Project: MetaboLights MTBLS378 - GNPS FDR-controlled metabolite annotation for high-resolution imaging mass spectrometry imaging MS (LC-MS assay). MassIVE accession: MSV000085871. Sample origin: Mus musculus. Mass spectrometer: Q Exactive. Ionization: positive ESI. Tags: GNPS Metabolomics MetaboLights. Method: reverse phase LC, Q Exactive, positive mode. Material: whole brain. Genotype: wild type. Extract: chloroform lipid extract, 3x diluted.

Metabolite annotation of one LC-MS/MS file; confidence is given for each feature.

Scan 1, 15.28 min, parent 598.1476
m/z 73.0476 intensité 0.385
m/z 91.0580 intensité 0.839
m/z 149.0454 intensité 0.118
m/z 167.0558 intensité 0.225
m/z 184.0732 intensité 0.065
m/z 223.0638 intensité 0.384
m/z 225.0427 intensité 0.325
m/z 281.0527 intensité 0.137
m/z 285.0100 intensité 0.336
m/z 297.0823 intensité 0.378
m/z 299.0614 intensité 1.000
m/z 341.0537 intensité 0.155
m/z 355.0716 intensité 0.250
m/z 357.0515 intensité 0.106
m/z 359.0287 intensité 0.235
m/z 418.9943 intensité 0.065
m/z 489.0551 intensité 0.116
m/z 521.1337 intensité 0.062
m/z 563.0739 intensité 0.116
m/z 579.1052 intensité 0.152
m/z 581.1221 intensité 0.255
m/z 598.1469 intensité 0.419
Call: Unknown.

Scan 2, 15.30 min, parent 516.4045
m/z 57.0708 intensité 0.042 <C4H9+>
m/z 71.0863 intensité 0.039
m/z 81.0705 intensité 0.070 <C6H9+>
m/z 83.0862 intensité 0.056 <C6H11+>
m/z 95.0861 intensité 0.114 <C7H11+>
m/z 97.1018 intensité 0.038
m/z 107.0857 intensité 0.042 <C8H11+>
m/z 109.1015 intensité 0.118 <C8H13+>
m/z 111.1173 intensité 0.038
m/z 121.1017 intensité 0.047 <C9H13+>
m/z 123.1170 intensité 0.066 <C9H15+>
m/z 133.1014 intensité 0.042 <C10H13+>
m/z 135.1169 intensité 0.111 <C10H15+>
m/z 147.1168 intensité 0.164 <C11H15+>
m/z 148.0604 intensité 0.334 <C5H10NO4+>
m/z 149.1327 intensité 0.060 <C11H17+>
m/z 161.1326 intensité 0.146 <C12H17+>
m/z 175.1482 intensité 0.076 <C13H19+>
m/z 189.1628 intensité 0.038
m/z 215.1801 intensité 0.034
m/z 369.3517 intensité 1.000 <C27H45+>
m/z 516.4045 intensité 0.539 <C32H54NO4+ precursor>
Call: C32H54NO4+; most likely C32H53NO4 as [M+H]+. No structure assigned. Likely class: Steroids and steroid derivatives.

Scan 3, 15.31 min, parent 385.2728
m/z 55.0551 intensité 0.029 <C4H7+>
m/z 57.0344 intensité 0.035 <C3H5O+>
m/z 67.0551 intensité 0.162 <C5H7+>
m/z 69.0707 intensité 0.023 <C5H9+>
m/z 79.0549 intensité 0.138 <C6H7+>
m/z 81.0706 intensité 0.105 <C6H9+>
m/z 91.0548 intensité 0.128 <C7H7+>
m/z 93.0704 intensité 0.136 <C7H9+>
m/z 95.0861 intensité 0.078 <C7H11+>
m/z 105.0703 intensité 0.080 <C8H9+>
m/z 107.0860 intensité 0.051 <C8H11+>
m/z 109.1015 intensité 0.021 <C8H13+>
m/z 117.0701 intensité 0.047 <C9H9+>
m/z 119.0858 intensité 0.072 <C9H11+>
m/z 121.1016 intensité 0.029 <C9H13+>
m/z 129.0548 intensité 0.023 <C6H9O3+>
m/z 131.0857 intensité 0.051 <C10H11+>
m/z 133.1012 intensité 0.036 <C10H13+>
m/z 143.0858 intensité 0.019 <C11H11+>
m/z 145.1012 intensité 0.035 <C11H13+>
m/z 147.1170 intensité 0.022 <C11H15+>
m/z 385.2739 intensité 1.000 <C25H37O3+ precursor>
Call: The ion is C25H37O3+.

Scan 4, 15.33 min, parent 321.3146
m/z 55.0552 intensité 0.044 <C4H7+>
m/z 57.0708 intensité 0.059 <C4H9+>
m/z 67.0551 intensité 0.048 <C5H7+>
m/z 69.0707 intensité 0.152 <C5H9+>
m/z 71.0864 intensité 0.036 <C5H11+>
m/z 81.0705 intensité 0.113 <C6H9+>
m/z 83.0862 intensité 0.139 <C6H11+>
m/z 85.1020 intensité 0.023 <C6H13+>
m/z 93.0703 intensité 0.021 <C7H9+>
m/z 95.0861 intensité 0.120 <C7H11+>
m/z 97.1017 intensité 0.149 <C7H13+>
m/z 107.0860 intensité 0.019 <C8H11+>
m/z 109.1015 intensité 0.094 <C8H13+>
m/z 111.0809 intensité 0.019 <C7H11O+>
m/z 111.1172 intensité 0.069 <C8H15+>
m/z 121.1014 intensité 0.065 <C9H13+>
m/z 123.1172 intensité 0.045 <C9H15+>
m/z 125.1329 intensité 0.018 <C9H17+>
m/z 135.1168 intensité 0.055 <C10H15+>
m/z 149.1325 intensité 0.040 <C11H17+>
m/z 303.3045 intensité 0.105
m/z 321.3152 intensité 1.000 <C22H41O+ precursor>
Call: The ion is C22H41O+. Likely class: Fatty Acyls.

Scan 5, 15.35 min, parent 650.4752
m/z 86.0972 intensité 0.108 <C5H12N+>
m/z 125.0004 intensité 0.036
m/z 184.0735 intensité 1.000
m/z 650.4725 intensité 0.413 <C34H69NO8P+ precursor>
Call: The ion is C34H69NO8P+. Likely class: Glycerophospholipids.

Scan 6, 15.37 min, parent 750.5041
m/z 57.0707 intensité 0.150 <C4H9+>
m/z 67.0551 intensité 0.089 <C5H7+>
m/z 71.0864 intensité 0.084 <C5H11+>
m/z 79.0550 intensité 0.094 <C6H7+>
m/z 81.0704 intensité 0.125 <C6H9+>
m/z 85.1020 intensité 0.076 <C6H13+>
m/z 86.0971 intensité 0.125 <C5H12N+>
m/z 91.0547 intensité 0.120 <C7H7+>
m/z 93.0706 intensité 0.071 <C7H9+>
m/z 95.0861 intensité 0.138 <C7H11+>
m/z 105.0707 intensité 0.113 <C8H9+>
m/z 109.1017 intensité 0.067 <C8H13+>
m/z 117.0706 intensité 0.061 <C9H9+>
m/z 119.0861 intensité 0.055 <C9H11+>
m/z 125.0006 intensité 0.061 <C2H6O4P+>
m/z 129.0704 intensité 0.069 <C10H9+>
m/z 131.0862 intensité 0.080 <C10H11+>
m/z 159.1167 intensité 0.051 <C12H15+>
m/z 184.0734 intensité 1.000
m/z 341.3069 intensité 0.074 <C21H41O3+>
m/z 609.4890 intensité 0.435
m/z 750.5071 intensité 0.947 <C42H73NO8P+ precursor>
Call: The ion is C42H73NO8P+. Likely class: Glycerophospholipids.

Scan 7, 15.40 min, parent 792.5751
m/z 60.0817 intensité 0.026
m/z 86.0970 intensité 0.111 <C5H12N+>
m/z 125.0000 intensité 0.047 <C2H6O4P+>
m/z 184.0735 intensité 1.000
m/z 792.5762 intensité 0.284 <C42H83NO10P+ precursor>
Call: Lipid PC 34:1;O2 (C42H82NO10P, [M+H]+); chains and positions are not fixed.

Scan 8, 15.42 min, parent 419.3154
m/z 57.0709 intensité 0.356 <C4H9+>
m/z 71.0864 intensité 1.000 <C5H11+>
m/z 85.1018 intensité 0.711 <C6H13+>
m/z 96.9583 intensité 0.049
m/z 127.1486 intensité 0.270 <C9H19+>
m/z 149.0233 intensité 0.789 <C8H5O3+>
m/z 275.1632 intensité 0.082
m/z 336.3181 intensité 0.047
m/z 402.9631 intensité 0.044
m/z 413.4932 intensité 0.059
Call: Neutral formula C26H42O4 ([M+H]+); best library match Bis(3,5,5-trimethylhexyl) phthalate, SMILES CC(C)(C)CC(C)CCOC(=O)c1ccccc1C(=O)OCCC(C)CC(C)(C)C. Isomers are not excluded.
